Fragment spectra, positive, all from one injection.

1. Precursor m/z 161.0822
strong (>30%): 120.0558 [C6H6N3+] 161.0822 [precursor] 93.0447 [C5H5N2+] 68.0498 [C4H6N+]
medium (5-30%): 121.0642 96.0444 119.0605 [C7H7N2+] 95.0604 [C5H7N2+] 134.0714 [C7H8N3+] 79.0293 [C4H3N2+] 92.0495 [C6H6N+] 54.0343 [C3H4N+] 67.0295 [C3H3N2+] 69.0450 [C3H5N2+] 108.0569 [C5H6N3+] 111.0554 107.0618 136.0524
weak (<5%): 66.0346 [C4H4N+] 81.0457 [C4H5N2+] 94.0412 [C4H4N3+] 94.0486 80.0500 52.0189 134.0622 94.0536 105.0457 110.0608 146.0600
Interpretation: Ion formula C8H9N4+; adduct and structure open. Confidence 1.00. Observed at 3 s.

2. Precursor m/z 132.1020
strong (>30%): 86.0964 [C5H12N+]
medium (5-30%): 74.0238 [C2H4NO2+] 70.0654 [C4H8N+] 88.0393 [C3H6NO2+] 122.0193 72.9373 87.0553 116.0706 [C5H10NO2+] 113.9637 87.0997 90.9476 99.0031
weak (<5%): 69.0701 [C5H9+] 116.0343 132.1019 [precursor]
Interpretation: Ion formula C6H14NO2+; adduct and structure open. Class: Carboxylic acids and derivatives. Possibly formed in the source. Confidence 1.00. Observed at 16 s.

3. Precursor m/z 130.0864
strong (>30%): 84.0444 [C4H6NO+] 84.0808 [C5H10N+]
medium (5-30%): 130.0864 [precursor] 86.0964 [C5H12N+] 87.0040 113.9637
weak (<5%): 85.0477 85.0841 85.0284 [C4H5O2+] 125.9610 72.9373 122.0192 97.0082 88.0042 107.9504 56.0499
Interpretation: Ion formula C6H12NO2+; adduct and structure open. Confidence 1.00. Observed at 16 s.

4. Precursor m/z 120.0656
strong (>30%): 74.0602 [C3H8NO+] 56.0499 [C3H6N+]
medium (5-30%): 102.0549 [C4H8NO2+] 120.0655 [precursor]
weak (<5%): 75.0635 84.0444 [C4H6NO+] 57.0339 57.0532
Interpretation: Ion C4H10NO3+, likely [M+H]+ of C4H9NO3; structure open. Confidence 1.00. Observed at 17 s.
Possible structures for C4H9NO3 [M+H]+ (probability): threonine, CC(O)C(N)C(=O)O: 16%; other: 84%

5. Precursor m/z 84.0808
strong (>30%): 84.0808 [precursor] 56.0499 [C3H6N+] 67.0545 [C5H7+]
medium (5-30%): 69.0575
weak (<5%): 65.0389 68.0578 57.0703 [C4H9+] 56.9652 68.0497 [C4H6N+] 57.0533 57.0339 82.0652 55.0547 55.0182 53.0027
Interpretation: Ion formula C5H10N+; adduct and structure open. Confidence 0.92. Observed at 17 s.

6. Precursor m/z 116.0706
strong (>30%): 70.0653 [C4H8N+]
medium (5-30%): 116.0706 [precursor] 72.0809 [C4H10N+] 71.0686
weak (<5%): 55.0547
Interpretation: Ion formula C5H10NO2+; adduct and structure open. Class: Carboxylic acids and derivatives. Possibly formed in the source. Confidence 1.00. Observed at 17 s.

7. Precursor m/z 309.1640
strong (>30%): 84.0808 [C5H10N+] 226.0142 274.0348 128.0706 [C6H10NO2+] 225.1230 [C11H17N2O3+] 164.0292 273.1437 [C12H21N2O5+] 309.1643 [precursor] 130.0863 [C6H12NO2+]
medium (5-30%): 291.1541 [C12H23N2O6+] 292.1010 130.0499 [C5H8NO3+] 225.0883 [C10H13N2O4+] 273.1077 148.0038 81.0335 [C5H5O+] 274.0894 292.0460 208.0605 226.0706 147.1127 [C6H15N2O2+] 97.0283 [C5H5O2+] 169.9859 110.0600 [C6H8NO+] 120.0032 126.0549 [C6H8NO2+] 84.0444 [C4H6NO+] 190.0144 176.0684 162.0497 121.0284 [C7H5O2+] 226.1266 256.0245 111.0440 [C6H7O2+] 148.0604 [C5H10NO4+] 96.0442 [C5H6NO+]
Interpretation: Ion C12H25N2O7+, likely [M+H]+ of C12H24N2O7; structure open. Confidence 0.94. Observed at 18 s.
Possible structures for C12H24N2O7 [M+H]+ (probability): fructosyl-lysine, NC(CCCCNCC(=O)C(O)C(O)C(O)CO)C(=O)O: 35%; NC(CCCCNCC1(O)OCC(O)C(O)C1O)C(=O)O: 8%; NCCCCC(NCC(=O)C(O)C(O)C(O)CO)C(=O)O: 5%; e-Fructoselysine, NC(CCCCNCC1(O)OC(CO)C(O)C1O)C(=O)O: 5%; NCCCCC(NCC1(O)OC(CO)C(O)C1O)C(=O)O: 4%; other: 43%

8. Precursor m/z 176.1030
strong (>30%): 159.0762 [C6H11N2O3+] 70.0653 [C4H8N+] 113.0709 [C5H9N2O+]
medium (5-30%): 116.0706 [C5H10NO2+] 115.0865 [C5H11N2O+] 60.0560 114.0550 [C5H8NO2+] 160.0799 130.0975 [C5H12N3O+]
weak (<5%): 71.0686 158.0923 114.0742 141.0659 [C6H9N2O2+] 176.1029 [precursor] 112.0868 117.0740 104.0656 97.0759 [C5H9N2+]
Interpretation: Citrulline, C6H13N3O3, [M+H]+, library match (level 2). SMILES NC(=O)NCCCC(N)C(=O)O. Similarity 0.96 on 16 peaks. Observed at 18 s.

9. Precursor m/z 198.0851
strong (>30%): 198.0852 [precursor] 153.0634 [C5H10N2NaO2+] 138.0527 [C5H9NNaO2+] 181.0583 [C6H10N2NaO3+]
medium (5-30%): 155.0790 [C5H12N2NaO2+] 70.0653 104.0656 139.0155
weak (<5%): 137.0687 [C5H10N2NaO+] 86.0964 139.0563 112.0869 154.0676 182.0626 180.0746 [C6H11N3NaO2+] 164.0314 110.0710
Interpretation: Putatively Citrulline (C6H13N3O3, [M+Na]+): NC(=O)NCCCC(N)C(=O)O. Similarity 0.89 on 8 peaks. Observed at 18 s.

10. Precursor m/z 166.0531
strong (>30%): 74.0238 [C2H4NO2+]
medium (5-30%): 75.0265 56.0499 [C3H6N+] 102.0549 [C4H8NO2+] 149.0267 [C5H9O3S+] 166.0530 [precursor] 123.0441 84.9597
weak (<5%): 95.0603 124.0475 119.0492 95.0491 120.0809 74.0602 [C3H8NO+]
Interpretation: Methionine sulfoxide, C5H11NO3S, [M+H]+, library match (level 2). SMILES CS(=O)CCC(N)C(=O)O. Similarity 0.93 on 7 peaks. Observed at 18 s.

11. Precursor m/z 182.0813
strong (>30%): 136.0758 [C8H10NO+] 165.0545 [C9H9O3+] 123.0440 [C7H7O2+]
medium (5-30%): 119.0492 [C8H7O+] 147.0440 [C9H7O2+] 137.0793 91.0541 [C7H7+]
weak (<5%): 166.0580 182.0811 [precursor] 124.0474 95.0490 [C6H7O+] 120.0524 148.0475
Interpretation: Tyrosine, C9H11NO3, [M+H]+, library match (level 2). SMILES NC(Cc1ccc(O)cc1)C(=O)O. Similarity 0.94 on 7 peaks. Observed at 19 s.

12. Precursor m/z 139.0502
strong (>30%): 139.0503 [precursor] 121.0397 [C6H5N2O+]
medium (5-30%): 95.0603 [C5H7N2+] 123.0552 93.0447 [C5H5N2+] 122.0431
weak (<5%): 81.0448
Interpretation: Neutral formula C6H6N2O2 ([M+H]+); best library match Urocanic acid, SMILES c1(C=CC(=O)O)c[nH]cn1. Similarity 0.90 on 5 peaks. Observed at 19 s.

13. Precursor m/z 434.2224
strong (>30%): 434.2250 [precursor] 70.0654 [C4H8N+]
medium (5-30%): 272.1709 [C11H22N5O3+] 337.1709 [C12H25N4O7+] 112.0880 314.1811 232.1176 398.2031 [C17H28N5O6+] 339.1542 [C16H23N2O6+] 211.1077 [C10H15N2O3+] 326.1815 175.1189 [C6H15N4O2+] 214.1074 114.1025 [C5H12N3+] 60.0560 416.2152 [C17H30N5O7+] 169.9858 213.1234 [C10H17N2O3+]
weak (<5%): 244.0787 [C5H14N3O8+] 112.0767 [C6H10NO+] 116.0706 [C5H10NO2+] 214.0691 217.1292 [C8H17N4O3+] 399.2067 214.0065 319.1612 [C12H23N4O6+] 257.1602 [C11H21N4O3+] 338.1740 147.1129 [C6H15N2O2+] 176.0686 196.0970 [C10H14NO3+] 321.1556 173.1397 [C7H17N4O+] 340.1584 381.1840 162.0499 [C4H8N3O4+]
Interpretation: Ion C17H32N5O8+, likely [M+H]+ of C17H31N5O8; structure open. Class: Carboxylic acids and derivatives. Confidence 0.97. Observed at 23 s.

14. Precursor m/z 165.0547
strong (>30%): 123.0441 [C7H7O2+] 84.9597 74.0238 119.0492 [C8H7O+]
medium (5-30%): 95.0491 [C6H7O+] 147.0441 [C9H7O2+] 124.0477 75.0265 56.0499 142.0350 102.9702 102.0549 149.0267 149.0458 91.0542 [C7H7+]
weak (<5%): 119.0191 165.0544 [precursor] 120.0526 103.0541 142.0609 120.0807 121.0649 84.0808 148.0479 120.9808
Interpretation: Ion formula C9H9O3+; adduct and structure open. Confidence 1.00. Observed at 25 s.

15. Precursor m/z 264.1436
strong (>30%): 200.1282 [C10H18NO3+] 246.1331 [C11H20NO5+] 122.0713 228.1227 [C11H18NO4+] 86.0964 [C5H12N+]
medium (5-30%): 218.1385 [C10H20NO4+] 182.1176 [C10H16NO2+] 144.0478 131.0578 201.1317 247.1364 158.9963 229.1262 132.1020 [C6H14NO2+] 98.9752 177.0069 88.0392 [C3H6NO2+] 164.1070 [C10H14NO+] 98.0963 [C6H12N+] 210.1125 [C11H16NO3+] 162.9912
weak (<5%): 144.9809 238.0383 116.9859 87.0314 256.0487 264.1435 [precursor] 134.0326 114.0550 154.0499 144.1019 194.0491 108.0443 85.0284 219.1419 128.1070
Interpretation: Ion C11H22NO6+, likely [M+H]+ of C11H21NO6; structure open. Confidence 0.98. Observed at 25 s.
Possible structures for C11H21NO6 [M+H]+ (probability): CC(C)CC(NCC(=O)C(O)C(O)CO)C(=O)O: 19%; CC(C)CC(NCC1(O)OCC(O)C1O)C(=O)O (in silico): 6%; other: 75%

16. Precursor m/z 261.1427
strong (>30%): 86.0964 [C5H12N+]
medium (5-30%): 148.0605 [C5H10NO4+] 132.1020 261.1433 [precursor] 72.0810 [C4H10N+] 84.0808 [C5H10N+] 216.1229 147.0764 [C5H11N2O3+] 244.1171 130.0500 [C5H8NO3+] 130.0864 [C6H12NO2+] 118.0863 [C5H12NO2+] 87.0997
weak (<5%): 129.1023 [C6H13N2O+] 85.0285 [C4H5O2+] 69.0702 [C5H9+] 147.1128 [C6H15N2O2+] 84.0445 [C4H6NO+] 198.1126 215.1390 [C10H19N2O3+] 148.0040
Interpretation: Formula C11H20N2O5, ion [M+H]+. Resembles Leu-Glu (CC(C)CC(N)C(=O)NC(CCC(=O)O)C(=O)O) but not peak for peak; possibly an isomer. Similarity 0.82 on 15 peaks. Observed at 26 s.

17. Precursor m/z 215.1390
strong (>30%): 116.0706 [C5H10NO2+] 72.0810 [C4H10N+ valine immonium]
medium (5-30%): 70.0654 [C4H8N+ pyrrolinium (proline/pyrrolidine immonium)] 84.9597 215.1389 [precursor] 117.0740
weak (<5%): 206.0699 56.9652 189.0435 55.0547 [C4H7+] 74.0602 [C3H8NO+] 102.9702 86.0965 [C5H12N+] 73.0843
Interpretation: [M+H]+ of Valylproline (C10H18N2O3); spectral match. CC(C)C(N)C(=O)N1CCCC1C(=O)O. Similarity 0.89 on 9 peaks. Observed at 29 s.

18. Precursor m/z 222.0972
strong (>30%): 145.0497 [C6H9O4+] 138.0551 [C7H8NO2+] 86.0965 [C5H12N+] 126.0551 [C6H8NO2+] 199.9903
medium (5-30%): 85.0285 [C4H5O2+] 218.9837 70.0654 [C4H8N+] 144.0657 [C6H10NO3+] 84.0809 [C5H10N+] 205.0531 175.0867 84.0445 [C4H6NO+] 181.9795 186.0762 [C8H12NO4+] 72.0810 [C4H10N+] 178.0724 [C6H12NO5+] 129.1024 168.0678 147.1129 130.0864 [C6H12NO2+] 74.0602 [C3H8NO+] 158.0602 204.0867 [C8H14NO5+] 176.0764 128.0706 [C6H10NO2+] 84.9598 146.0529 127.0405 157.0759 98.0601 [C5H8NO+] 99.0441 [C5H7O2+] 176.0931 [C7H14NO4+] 60.0448 [C2H6NO+] 56.9652 130.0654
Interpretation: Ion C8H16NO6+, likely [M+H]+ of C8H15NO6; structure open. Confidence 0.97. Observed at 30 s.

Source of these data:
Organism or sample type: Mus musculus
Instrument: Q-Exactive
Preparation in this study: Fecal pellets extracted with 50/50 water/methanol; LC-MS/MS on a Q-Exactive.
Treatment: intermittent hypoxia (IHH)
Material: feces
Cage: 9
Time: collection 7
Setting: In chamber
Dose: 4 weeks
Extract: 50/50 water/methanol
Medium: high-fat diet
Genotype: LDLR knockout
Latitude and longitude as deposited: 32.84 N, 117.26 W
Project: Mouse Fecal Metabolites
Keywords: Mouse, Fecal, Feces
